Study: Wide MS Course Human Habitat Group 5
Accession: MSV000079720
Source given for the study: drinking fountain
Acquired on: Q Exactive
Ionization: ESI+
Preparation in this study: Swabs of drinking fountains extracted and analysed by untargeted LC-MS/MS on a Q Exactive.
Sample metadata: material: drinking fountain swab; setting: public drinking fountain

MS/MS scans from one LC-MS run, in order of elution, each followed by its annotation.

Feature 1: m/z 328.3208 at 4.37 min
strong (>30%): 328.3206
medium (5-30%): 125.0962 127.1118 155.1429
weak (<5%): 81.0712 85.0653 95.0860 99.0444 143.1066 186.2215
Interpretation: Peaks explained: 155.1429 C10H19O+, 127.1118 C8H15O+, 125.0962 C8H13O+. Composition C20H42NO2+; not identified further. (p = 0.99)

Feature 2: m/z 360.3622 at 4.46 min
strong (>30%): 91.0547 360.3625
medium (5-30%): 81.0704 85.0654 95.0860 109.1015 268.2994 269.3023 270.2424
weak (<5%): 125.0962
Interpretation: Assigned ions: 268.2994 C18H38N+, 91.0547 C7H7+. Composition C25H46N+; not identified further. (p = 1.00)

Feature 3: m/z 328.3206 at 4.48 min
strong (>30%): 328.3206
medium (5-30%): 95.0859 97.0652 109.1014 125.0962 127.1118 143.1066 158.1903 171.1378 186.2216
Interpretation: Main product ions: 186.2216 C12H28N+, 158.1903 C10H24N+, 143.1066 C8H15O2+, 125.0962 C8H13O+. Composition C20H42NO2+; not identified further. (p = 0.99)

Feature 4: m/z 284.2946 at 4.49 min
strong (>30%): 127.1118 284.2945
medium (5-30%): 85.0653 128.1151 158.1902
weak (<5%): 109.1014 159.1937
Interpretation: Main product ions: 158.1902 C10H24N+, 127.1118 C8H15O+, 85.0653 C5H9O+. Composition C18H38NO+; not identified further. (p = 0.99)

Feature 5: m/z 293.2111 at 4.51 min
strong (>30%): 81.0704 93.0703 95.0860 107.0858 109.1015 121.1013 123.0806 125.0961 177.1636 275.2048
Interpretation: Main product ions: 177.1636 C13H21+, 121.1013 C9H13+, 95.0860 C7H11+. Composition C18H29O3+; not identified further. (p = 1.00)

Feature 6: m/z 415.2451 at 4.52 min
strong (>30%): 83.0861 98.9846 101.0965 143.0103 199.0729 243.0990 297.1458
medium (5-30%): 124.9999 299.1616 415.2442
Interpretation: Fragment formulas: 243.0990 C8H20O6P+, 199.0729 C6H16O5P+. Level 3: C18H39O8P | [M+H]+ | CCCCOCCOP(=O)(OCCOCCCC)OCCOCCC(C)O or isomer

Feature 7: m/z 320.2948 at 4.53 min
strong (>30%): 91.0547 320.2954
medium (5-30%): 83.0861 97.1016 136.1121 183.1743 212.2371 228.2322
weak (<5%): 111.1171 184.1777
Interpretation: Peaks explained: 212.2371 C14H30N+, 183.1743 C12H23O+, 136.1121 C9H14N+, 97.1016 C7H13+, 91.0547 C7H7+, 83.0861 C6H11+. Composition C21H38NO+; not identified further. (p = 1.00)

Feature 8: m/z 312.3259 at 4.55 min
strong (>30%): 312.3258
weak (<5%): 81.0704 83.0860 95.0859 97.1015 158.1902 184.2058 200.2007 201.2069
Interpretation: Peaks explained: 200.2007 C12H26NO+, 184.2058 C12H26N+, 158.1902 C10H24N+, 95.0859 C7H11+. Composition C20H42NO+; not identified further. (p = 0.99)

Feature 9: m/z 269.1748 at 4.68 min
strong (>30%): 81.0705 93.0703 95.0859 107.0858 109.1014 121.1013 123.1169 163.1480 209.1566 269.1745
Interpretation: Peaks explained: 123.1169 C9H15+, 109.1014 C8H13+, 95.0859 C7H11+. Composition C15H25O4+; not identified further. (p = 1.00)

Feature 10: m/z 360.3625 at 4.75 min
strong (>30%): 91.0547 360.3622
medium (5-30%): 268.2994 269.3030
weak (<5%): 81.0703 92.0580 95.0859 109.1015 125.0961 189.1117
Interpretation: Assigned ions: 268.2994 C18H38N+, 91.0547 C7H7+. [M]+ of C25H46N: Cetalkonium, CCCCCCCCCCCCCCCC[N+](C)(C)Cc1ccccc1, or an isomer much like it. (p = 0.92).
Chance of each structure for C25H46N [M]+: 0.46 Cetalkonium, CCCCCCCCCCCCCCCC[N+](C)(C)Cc1ccccc1 | 0.54 none of these

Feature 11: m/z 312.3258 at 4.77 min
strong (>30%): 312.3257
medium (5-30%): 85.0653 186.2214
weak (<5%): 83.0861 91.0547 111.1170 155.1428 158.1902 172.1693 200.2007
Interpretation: Assigned ions: 186.2214 C12H28N+, 155.1428 C10H19O+, 85.0653 C5H9O+. Best ion formula, uncertain: C20H42NO+. (p = 0.61)

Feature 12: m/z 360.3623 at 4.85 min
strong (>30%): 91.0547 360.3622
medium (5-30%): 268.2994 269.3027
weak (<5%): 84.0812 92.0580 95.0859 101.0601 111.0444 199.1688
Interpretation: Peaks explained: 268.2994 C18H38N+, 91.0547 C7H7+. [M]+ of C25H46N: Cetalkonium, CCCCCCCCCCCCCCCC[N+](C)(C)Cc1ccccc1, or an isomer much like it. (p = 0.94).
Chance of each structure for C25H46N [M]+: 0.47 Cetalkonium, CCCCCCCCCCCCCCCC[N+](C)(C)Cc1ccccc1 | 0.53 none of these

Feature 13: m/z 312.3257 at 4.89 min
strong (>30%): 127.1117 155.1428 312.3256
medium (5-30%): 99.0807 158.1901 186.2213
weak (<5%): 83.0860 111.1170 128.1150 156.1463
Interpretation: Peaks explained: 155.1428 C10H19O+, 127.1117 C8H15O+. Composition C20H42NO+; not identified further. (p = 0.99)

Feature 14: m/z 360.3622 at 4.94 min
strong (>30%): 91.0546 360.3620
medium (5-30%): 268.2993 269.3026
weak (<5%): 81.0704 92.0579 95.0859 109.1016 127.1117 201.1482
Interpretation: Main product ions: 268.2993 C18H38N+, 91.0546 C7H7+. [M]+ of C25H46N: Cetalkonium, CCCCCCCCCCCCCCCC[N+](C)(C)Cc1ccccc1, or an isomer much like it. (p = 0.95).
Chance of each structure for C25H46N [M]+: 0.48 Cetalkonium, CCCCCCCCCCCCCCCC[N+](C)(C)Cc1ccccc1 | 0.52 none of these

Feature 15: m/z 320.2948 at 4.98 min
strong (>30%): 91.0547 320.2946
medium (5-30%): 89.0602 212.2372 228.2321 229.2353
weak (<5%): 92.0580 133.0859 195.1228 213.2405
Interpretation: Main product ions: 228.2321 C14H30NO+, 212.2372 C14H30N+, 91.0547 C7H7+. Composition C21H38NO+; not identified further. (p = 0.96)

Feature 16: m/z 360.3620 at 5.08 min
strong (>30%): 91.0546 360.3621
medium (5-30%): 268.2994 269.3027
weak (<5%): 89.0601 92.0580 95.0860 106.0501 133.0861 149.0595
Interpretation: Fragments: 268.2994 C18H38N+, 91.0546 C7H7+. [M]+ of C25H46N: Cetalkonium, CCCCCCCCCCCCCCCC[N+](C)(C)Cc1ccccc1, or an isomer much like it. (p = 0.95).
Chance of each structure for C25H46N [M]+: 0.48 Cetalkonium, CCCCCCCCCCCCCCCC[N+](C)(C)Cc1ccccc1 | 0.52 none of these

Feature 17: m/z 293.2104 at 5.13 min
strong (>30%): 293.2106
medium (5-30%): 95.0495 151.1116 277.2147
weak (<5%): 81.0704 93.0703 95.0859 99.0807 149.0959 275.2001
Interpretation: Fragments: 275.2001 C18H27O2+, 151.1116 C10H15O+, 95.0859 C7H11+, 95.0495 C6H7O+. Composition C18H29O3+; not identified further. (p = 1.00)

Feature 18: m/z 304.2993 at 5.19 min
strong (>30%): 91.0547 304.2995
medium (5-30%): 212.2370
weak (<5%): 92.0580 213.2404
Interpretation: Fragment formulas: 212.2370 C14H30N+, 91.0547 C7H7+. [M]+ of C21H38N: Benzododecinium, CCCCCCCCCCCC[N+](C)(C)Cc1ccccc1, or an isomer much like it. (p = 0.97).
Chance of each structure for C21H38N [M]+: 0.97 Benzododecinium, CCCCCCCCCCCC[N+](C)(C)Cc1ccccc1 | 0.03 none of these

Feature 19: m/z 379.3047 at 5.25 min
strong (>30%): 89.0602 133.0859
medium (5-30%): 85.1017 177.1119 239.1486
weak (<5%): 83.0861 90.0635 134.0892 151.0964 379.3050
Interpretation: Assigned ions: 239.1486 C10H23O6+, 177.1119 C8H17O4+, 151.0964 C6H15O4+, 133.0859 C6H13O3+, 89.0602 C4H9O2+, 85.1017 C6H13+. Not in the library, but it fragments like Laureth-5 (CCCCCCCCCCCCOCCOCCOCCOCCOCCO) offset by -28.0313 = -C2H4. That gives C20H42O6 ([M+H]+). Reads as C2H4 fewer (chain two carbons shorter). The formula is firmer than the structure.

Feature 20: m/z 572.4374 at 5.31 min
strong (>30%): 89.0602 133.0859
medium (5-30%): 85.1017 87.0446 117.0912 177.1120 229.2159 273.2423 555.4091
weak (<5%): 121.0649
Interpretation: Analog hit: Polidocanol | CCCCCCCCCCCCOCCOCCOCCOCCOCCOCCOCCOCCOCCO | [M+NH4]+ | delta -28.0313 | -C2H4. That gives C28H58O10 ([M+NH4]+). Likely change: C2H4 fewer (chain two carbons shorter). The scaffold is a hypothesis.

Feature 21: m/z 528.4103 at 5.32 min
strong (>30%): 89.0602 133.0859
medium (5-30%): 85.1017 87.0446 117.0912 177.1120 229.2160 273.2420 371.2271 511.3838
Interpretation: Assigned ions: 133.0859 C6H13O3+, 89.0602 C4H9O2+. Likely formula C26H54O9 ([M+NH4]+, ion C26H58NO9+). (p = 0.93).
Chance of each structure for C26H54O9 [M+NH4]+: 0.47 CCCCCCCCCCOCCOCCOCCOCCOCCOCCOCCOCCO | 0.08 CC(C)CCCCCCCOCCOCCOCCOCCOCCOCCOCCOCCO | 0.04 CCCCCC(CCC)COCCOCCOCCOCCOCCOCCOCCOCCO | 0.41 none of these

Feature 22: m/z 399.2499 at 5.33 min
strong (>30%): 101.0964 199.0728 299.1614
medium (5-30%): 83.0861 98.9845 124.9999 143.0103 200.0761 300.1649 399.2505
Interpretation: Assigned ions: 299.1614 C12H28O6P+, 199.0728 C6H16O5P+. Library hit: Tri(butoxyethyl)phosphate; C18H39O7P; [M+H]+; O(CCCC)CCOP(=O)(OCCOCCCC)OCCOCCCC.

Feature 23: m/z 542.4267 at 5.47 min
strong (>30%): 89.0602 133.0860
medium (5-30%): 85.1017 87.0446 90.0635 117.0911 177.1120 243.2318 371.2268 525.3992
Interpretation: Fragment formulas: 133.0860 C6H13O3+, 89.0602 C4H9O2+, 85.1017 C6H13+. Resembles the [M+NH4]+ spectrum of Polidocanol (CCCCCCCCCCCCOCCOCCOCCOCCOCCOCCOCCOCCOCCO, m/z 600.4681); the precursor differs by -C3H6O. Formula C27H56O9, [M+NH4]+. The formula is firmer than the structure.

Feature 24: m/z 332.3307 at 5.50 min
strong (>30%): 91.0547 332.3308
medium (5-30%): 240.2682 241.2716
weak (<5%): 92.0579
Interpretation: Main product ions: 240.2682 C16H34N+, 91.0547 C7H7+. [M]+ of C23H42N: Benzyl-dimethyl-tetradecylammonium, CCCCCCCCCCCCCC[N+](C)(C)Cc1ccccc1, or an isomer much like it. (p = 0.95).
Chance of each structure for C23H42N [M]+: 0.48 Benzyl-dimethyl-tetradecylammonium, CCCCCCCCCCCCCC[N+](C)(C)Cc1ccccc1 | 0.52 none of these

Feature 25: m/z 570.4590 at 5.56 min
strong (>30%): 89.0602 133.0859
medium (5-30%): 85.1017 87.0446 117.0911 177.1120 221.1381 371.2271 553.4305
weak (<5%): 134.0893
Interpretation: Fragment formulas: 133.0859 C6H13O3+, 89.0602 C4H9O2+, 85.1017 C6H13+. Level 3: related to the [M+NH4]+ ion of Polidocanol, CCCCCCCCCCCCOCCOCCOCCOCCOCCOCCOCCOCCOCCO, with -CH2O (-30.0106 Da). Likely C29H60O9, observed as [M+NH4]+. The formula is firmer than the structure.

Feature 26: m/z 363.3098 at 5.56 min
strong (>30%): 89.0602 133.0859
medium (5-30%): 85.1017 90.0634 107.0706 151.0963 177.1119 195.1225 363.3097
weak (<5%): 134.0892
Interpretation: Main product ions: 195.1225 C8H19O5+, 85.1017 C6H13+. Composition C20H43O5+; not identified further. (p = 1.00)

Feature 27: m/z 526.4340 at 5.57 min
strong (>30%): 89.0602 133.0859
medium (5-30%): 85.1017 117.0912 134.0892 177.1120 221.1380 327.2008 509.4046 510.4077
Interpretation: Main product ions: 509.4046 C27H57O8+, 327.2008 C14H31O8+, 85.1017 C6H13+. Likely formula C27H56O8 ([M+NH4]+, ion C27H60NO8+). (p = 0.95).
Chance of each structure for C27H56O8 [M+NH4]+: 0.19 CCCCCCCCCCCCCOCCOCCOCCOCCOCCOCCOCCO | 0.10 CCCCCCCCCCCC(C)OCCOCCOCCOCCOCCOCCOCCO (in silico) | 0.71 none of these

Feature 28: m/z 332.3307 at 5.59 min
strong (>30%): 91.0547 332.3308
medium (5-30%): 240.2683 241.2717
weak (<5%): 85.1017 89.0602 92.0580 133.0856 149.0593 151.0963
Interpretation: Main product ions: 240.2683 C16H34N+, 91.0547 C7H7+. [M]+ of C23H42N: Benzyl-dimethyl-tetradecylammonium, CCCCCCCCCCCCCC[N+](C)(C)Cc1ccccc1, or an isomer much like it. Likely class: Benzene and substituted derivatives. (p = 0.94).
Chance of each structure for C23H42N [M]+: 0.94 Benzyl-dimethyl-tetradecylammonium, CCCCCCCCCCCCCC[N+](C)(C)Cc1ccccc1 | 0.06 none of these

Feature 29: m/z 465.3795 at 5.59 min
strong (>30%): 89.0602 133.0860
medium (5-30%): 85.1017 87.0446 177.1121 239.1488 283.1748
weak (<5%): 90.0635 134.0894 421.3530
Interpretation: Peaks explained: 283.1748 C12H27O7+, 239.1488 C10H23O6+, 87.0446 C4H7O2+, 85.1017 C6H13+. Likely formula C25H52O7 ([M+H]+, ion C25H53O7+). (p = 0.99).
Chance of each structure for C25H52O7 [M+H]+: 0.30 CCCCCCCCCCCCCOCCOCCOCCOCCOCCOCCO | 0.05 CC(C)CCCCCCCCCCOCCOCCOCCOCCOCCOCCO | 0.65 none of these

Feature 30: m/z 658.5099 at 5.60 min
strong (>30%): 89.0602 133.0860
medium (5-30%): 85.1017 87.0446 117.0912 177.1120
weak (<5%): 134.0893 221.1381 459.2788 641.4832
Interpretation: Fragments: 133.0860 C6H13O3+, 89.0602 C4H9O2+. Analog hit: Polidocanol | CCCCCCCCCCCCOCCOCCOCCOCCOCCOCCOCCOCCOCCO | [M+NH4]+ | delta +58.0419 | +C3H6O. Likely C33H68O11, observed as [M+NH4]+. The scaffold is a hypothesis.

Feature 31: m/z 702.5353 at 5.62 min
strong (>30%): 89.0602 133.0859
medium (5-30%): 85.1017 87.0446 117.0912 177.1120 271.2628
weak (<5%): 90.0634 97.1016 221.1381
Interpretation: Assigned ions: 177.1120 C8H17O4+, 133.0859 C6H13O3+, 89.0602 C4H9O2+, 85.1017 C6H13+. Likely formula C35H72O12 ([M+NH4]+, ion C35H76NO12+). (p = 0.92).
Chance of each structure for C35H72O12 [M+NH4]+: 0.30 CCCCCCCCCCCCCOCCOCCOCCOCCOCCOCCOCCOCCOCCOCCOCCO | 0.08 CC(C)CCCCCCCCCCOCCOCCOCCOCCOCCOCCOCCOCCOCCOCCOCCO | 0.62 none of these

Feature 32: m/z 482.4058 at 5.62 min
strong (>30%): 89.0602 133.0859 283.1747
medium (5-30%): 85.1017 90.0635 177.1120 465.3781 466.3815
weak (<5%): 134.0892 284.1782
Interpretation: Fragment formulas: 283.1747 C12H27O7+, 85.1017 C6H13+. Likely formula C25H52O7 ([M+NH4]+, ion C25H56NO7+). Likely class: Organooxygen compounds. (p = 1.00).
Chance of each structure for C25H52O7 [M+NH4]+: 0.30 CCCCCCCCCCCCCOCCOCCOCCOCCOCCOCCO | 0.12 CC(C)CCCCCCCCCCOCCOCCOCCOCCOCCOCCO | 0.58 none of these

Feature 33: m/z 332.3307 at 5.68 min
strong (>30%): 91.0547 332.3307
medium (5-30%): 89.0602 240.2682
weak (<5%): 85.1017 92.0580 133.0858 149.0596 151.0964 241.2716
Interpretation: Assigned ions: 240.2682 C16H34N+, 91.0547 C7H7+. [M]+ of C23H42N: Benzyl-dimethyl-tetradecylammonium, CCCCCCCCCCCCCC[N+](C)(C)Cc1ccccc1, or an isomer much like it. Likely class: Benzene and substituted derivatives. (p = 0.94).
Chance of each structure for C23H42N [M]+: 0.94 Benzyl-dimethyl-tetradecylammonium, CCCCCCCCCCCCCC[N+](C)(C)Cc1ccccc1 | 0.06 none of these

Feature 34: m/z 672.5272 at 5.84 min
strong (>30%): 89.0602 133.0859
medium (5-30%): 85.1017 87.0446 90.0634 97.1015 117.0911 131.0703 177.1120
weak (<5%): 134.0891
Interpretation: Peaks explained: 177.1120 C8H17O4+, 133.0859 C6H13O3+, 89.0602 C4H9O2+. Likely formula C34H70O11 ([M+NH4]+, ion C34H74NO11+). (p = 0.99).
Chance of each structure for C34H70O11 [M+NH4]+: 0.50 CCCCCCCCCCCCCCOCCOCCOCCOCCOCCOCCOCCOCCOCCOCCO | 0.50 none of these

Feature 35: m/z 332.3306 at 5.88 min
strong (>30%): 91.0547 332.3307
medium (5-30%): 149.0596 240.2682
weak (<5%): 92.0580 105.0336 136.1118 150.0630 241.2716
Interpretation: Fragments: 240.2682 C16H34N+, 91.0547 C7H7+. Composition C23H42N+; not identified further. (p = 1.00)

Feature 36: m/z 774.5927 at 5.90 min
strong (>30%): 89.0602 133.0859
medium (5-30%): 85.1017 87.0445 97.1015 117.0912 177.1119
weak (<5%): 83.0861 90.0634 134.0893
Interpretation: Main product ions: 177.1119 C8H17O4+, 133.0859 C6H13O3+, 89.0602 C4H9O2+. Likely formula C39H80O13 ([M+NH4]+, ion C39H84NO13+). (p = 0.99).
Chance of each structure for C39H80O13 [M+NH4]+: 0.49 CCCCCCCCCCCCCCCOCCOCCOCCOCCOCCOCCOCCOCCOCCOCCOCCOCCO | 0.51 none of these

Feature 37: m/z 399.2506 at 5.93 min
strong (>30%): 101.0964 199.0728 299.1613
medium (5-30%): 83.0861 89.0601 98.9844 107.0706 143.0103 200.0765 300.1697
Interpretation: Main product ions: 299.1613 C12H28O6P+, 199.0728 C6H16O5P+, 101.0964 C6H13O+, 83.0861 C6H11+. [M+H]+ of C18H39O7P. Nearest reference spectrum Tri(butoxyethyl)phosphate, CCCCOCCOP(=O)(OCCOCCCC)OCCOCCCC; the fit is partial, so an isomer is as likely.

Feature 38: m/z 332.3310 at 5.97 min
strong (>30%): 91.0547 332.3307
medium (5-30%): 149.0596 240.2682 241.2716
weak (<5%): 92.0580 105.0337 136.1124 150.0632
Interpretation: Main product ions: 240.2682 C16H34N+, 91.0547 C7H7+. Composition C23H42N+; not identified further. (p = 1.00)
